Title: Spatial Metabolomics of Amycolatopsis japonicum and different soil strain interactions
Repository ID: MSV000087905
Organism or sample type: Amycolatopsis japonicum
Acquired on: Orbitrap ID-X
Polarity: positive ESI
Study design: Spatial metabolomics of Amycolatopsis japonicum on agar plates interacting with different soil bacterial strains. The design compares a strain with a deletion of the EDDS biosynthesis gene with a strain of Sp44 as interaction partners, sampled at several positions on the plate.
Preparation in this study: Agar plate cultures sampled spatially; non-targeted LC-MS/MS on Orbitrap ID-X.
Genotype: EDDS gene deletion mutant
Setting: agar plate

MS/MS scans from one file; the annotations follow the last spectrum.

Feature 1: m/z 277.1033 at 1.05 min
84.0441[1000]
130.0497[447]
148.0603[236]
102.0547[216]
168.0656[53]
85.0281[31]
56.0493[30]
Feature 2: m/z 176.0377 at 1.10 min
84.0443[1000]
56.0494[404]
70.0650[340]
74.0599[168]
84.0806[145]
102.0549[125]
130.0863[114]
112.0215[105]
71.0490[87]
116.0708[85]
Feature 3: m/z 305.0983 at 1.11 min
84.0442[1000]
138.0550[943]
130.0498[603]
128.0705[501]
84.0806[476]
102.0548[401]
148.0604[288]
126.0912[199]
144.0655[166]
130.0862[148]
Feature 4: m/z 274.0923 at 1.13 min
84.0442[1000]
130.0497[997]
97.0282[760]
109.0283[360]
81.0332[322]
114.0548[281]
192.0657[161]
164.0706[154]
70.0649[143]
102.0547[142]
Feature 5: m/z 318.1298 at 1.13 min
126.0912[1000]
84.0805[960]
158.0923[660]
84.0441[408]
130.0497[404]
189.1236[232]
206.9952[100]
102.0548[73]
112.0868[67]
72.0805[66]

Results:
1 (277.1033): Neutral formula C10H16N2O7 ([M+H]+); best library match .gamma.-Glutamyl-L-glutamic Acid, SMILES NC(CCC(=O)NC(CCC(=O)O)C(=O)O)C(=O)O.
Fragment ions: 168.0656 C8H10NO3+; 148.0603 C5H10NO4+ (*NC(CCC(=O)O)C(=O)O); 130.0497 C5H8NO3+ (*C(=O)CCC(N)C(=O)O); 102.0547 C4H8NO2+ (*CCC(N)C(=O)O); 85.0281 C4H5O2+; 84.0441 C4H6NO+; 56.0493 C3H6N+
2 (176.0377): Ion formula C6H10NO3S+; adduct and structure open.
Fragment ions: 116.0708 C5H10NO2+ (COS lost); 112.0215 C5H6NS+ (CH2O2 + H2O lost); 102.0549 C4H8NO2+ (C2H2OS lost); 84.0806 C5H10N+ (CO3S lost); 84.0443 C4H6NO+ (C2H4O2S lost); 74.0599 C3H8NO+; 71.0490 C4H7O+; 70.0650 C4H8N+; 56.0494 C3H6N+
3 (305.0983): C11H17N2O8+; most likely C11H16N2O8 as [M+H]+. No structure assigned.
Fragment ions: 148.0604 C5H10NO4+; 144.0655 C6H10NO3+; 138.0550 C7H8NO2+; 130.0862 C6H12NO2+; 130.0498 C5H8NO3+; 128.0705 C6H10NO2+; 126.0912 C7H12NO+; 102.0548 C4H8NO2+; 84.0806 C5H10N+; 84.0442 C4H6NO+
4 (274.0923): Ion formula C11H16NO7+; adduct and structure open. Class: Carboxylic acids and derivatives.
Fragment ions: 192.0657 C10H10NO3+ (CH6O4 lost); 164.0706 C9H10NO2+; 130.0497 C5H8NO3+; 114.0548 C5H8NO2+; 109.0283 C6H5O2+; 102.0547 C4H8NO2+; 97.0282 C5H5O2+; 84.0442 C4H6NO+; 81.0332 C5H5O+; 70.0649 C4H8N+
Ranked candidates for C11H17NO8 [M+H-H2O]+: O=C(O)C1CCC(=O)N1CC1(O)OCC(O)C(O)C1O, p=8%; N-Fructosyl pyroglutamate, O=C(O)C1CCC(=O)N1CC1(O)OC(CO)C(O)C1O, p=4%; other, p=88%
5 (318.1298): Ion formula probably C12H20N3O7+.
Fragment ions: 189.1236 C8H17N2O3+; 158.0923 C6H12N3O2+; 130.0497 C5H8NO3+; 126.0912 C7H12NO+; 112.0868 C5H10N3+; 102.0548 C4H8NO2+; 84.0805 C5H10N+; 84.0441 C4H6NO+; 72.0805 C4H10N+
